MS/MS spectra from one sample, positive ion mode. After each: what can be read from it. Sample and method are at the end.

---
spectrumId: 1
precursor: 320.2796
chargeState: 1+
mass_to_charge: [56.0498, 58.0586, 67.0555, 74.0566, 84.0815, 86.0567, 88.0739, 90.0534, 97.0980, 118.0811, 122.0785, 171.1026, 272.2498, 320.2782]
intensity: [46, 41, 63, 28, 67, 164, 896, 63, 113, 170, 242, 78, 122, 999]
annotation: ["C3H6N+", null, "C5H7+", null, "C5H10N+", null, "C4H10NO+", "C3H8NO2+", null, null, null, null, null, "C17H38NO4+ precursor"]
Annotation: The ion is C17H38NO4+. (p = 0.92). Observed at 23.8 min.
Ranked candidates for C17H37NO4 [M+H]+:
- [O-][N+](CCO)(CCO)CCCCCCCCCCCCCO (in silico) (6%)
- CCCCCCCCCCCC(O)C[N+]([O-])(CCO)CCO (in silico) (5%)
- CCCCCCCCCCC(O)CC[N+]([O-])(CCO)CCO (in silico) (3%)
- none of these (86%)

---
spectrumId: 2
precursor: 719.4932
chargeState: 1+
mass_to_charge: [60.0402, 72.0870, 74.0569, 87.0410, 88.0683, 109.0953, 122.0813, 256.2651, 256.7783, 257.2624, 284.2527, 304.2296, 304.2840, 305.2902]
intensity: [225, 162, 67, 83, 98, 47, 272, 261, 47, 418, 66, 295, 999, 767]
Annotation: Not annotated. Observed at 25.9 min.

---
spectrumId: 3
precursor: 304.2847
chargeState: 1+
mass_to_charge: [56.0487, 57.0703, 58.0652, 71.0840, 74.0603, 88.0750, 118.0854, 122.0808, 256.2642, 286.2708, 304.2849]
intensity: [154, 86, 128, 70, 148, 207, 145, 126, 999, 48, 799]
annotation: ["C3H6N+", "C4H9+", "C3H8N+", "C5H11+", "C3H8NO+", "C4H10NO+", "C5H12NO2+", "C4H12NO3+", "C16H34NO+ (loss of CH4O2)", "C17H36NO2+ (loss of H2O)", "C17H38NO3+ precursor"]
Annotation: The ion is C17H38NO3+. Likely class: Organonitrogen compounds. (p = 0.98). Observed at 25.7 min.

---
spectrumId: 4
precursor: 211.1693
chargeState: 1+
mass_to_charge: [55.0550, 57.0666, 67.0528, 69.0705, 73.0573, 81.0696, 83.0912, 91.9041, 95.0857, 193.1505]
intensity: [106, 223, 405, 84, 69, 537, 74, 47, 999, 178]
annotation: ["C4H7+", null, "C5H7+", "C5H9+", null, "C6H9+", null, null, "C7H11+", null]
Annotation: Ion C13H23O2+, likely [M+H]+ of C13H22O2; structure open. (p = 0.93). Observed at 22.6 min.

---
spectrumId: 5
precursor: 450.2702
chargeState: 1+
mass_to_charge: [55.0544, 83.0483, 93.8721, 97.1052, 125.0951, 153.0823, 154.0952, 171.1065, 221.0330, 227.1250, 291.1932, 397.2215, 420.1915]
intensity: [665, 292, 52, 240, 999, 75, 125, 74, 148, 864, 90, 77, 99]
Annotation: Not annotated. Observed at 21.8 min.

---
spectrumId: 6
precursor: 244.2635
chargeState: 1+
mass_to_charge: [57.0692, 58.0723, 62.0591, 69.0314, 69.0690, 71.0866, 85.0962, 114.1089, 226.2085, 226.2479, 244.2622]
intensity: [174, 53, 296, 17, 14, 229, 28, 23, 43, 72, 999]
annotation: ["C4H9+", null, "C2H8NO+", null, "C5H9+", "C5H11+", null, null, null, null, "C15H34NO+ precursor"]
Annotation: Ion C15H34NO+, likely [M+H]+ of C15H33NO; structure open. (p = 0.95). Observed at 25.7 min.
Ranked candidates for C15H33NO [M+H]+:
- 2-(tridecan-2-ylamino)ethanol, CCCCCCCCCCCC(C)NCCO (15%)
- none of these (85%)

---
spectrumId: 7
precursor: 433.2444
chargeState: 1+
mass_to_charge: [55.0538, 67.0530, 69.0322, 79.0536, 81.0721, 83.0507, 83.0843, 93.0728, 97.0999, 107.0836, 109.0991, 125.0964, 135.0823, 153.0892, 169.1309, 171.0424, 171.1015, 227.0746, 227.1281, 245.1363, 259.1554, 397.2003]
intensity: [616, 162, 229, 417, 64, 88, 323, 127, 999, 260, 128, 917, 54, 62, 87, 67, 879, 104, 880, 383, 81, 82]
annotation: ["C4H7+", "C5H7+", "C4H5O+", "C6H7+", null, null, "C6H11+", null, "C7H13+", null, null, "C8H13O+", null, "C9H13O2+", null, "C11H7O2+", "C9H15O3+", "C7H15O8+", "C12H19O4+", "C12H21O5+", "C13H23O5+", null]
Annotation: Ion formula probably C21H37O9+. Observed at 22.1 min.

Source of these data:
Organism: Vibrio cholerae
Instrument: 6530A Q-TOF LC/MS
Medium: Lysogeny Broth
Strain: O1 El Tor A1552 smooth variant
Study: Vibrio cholerae in planktonic and biofilm growth modes exposed to Ag nanoparticles
MassIVE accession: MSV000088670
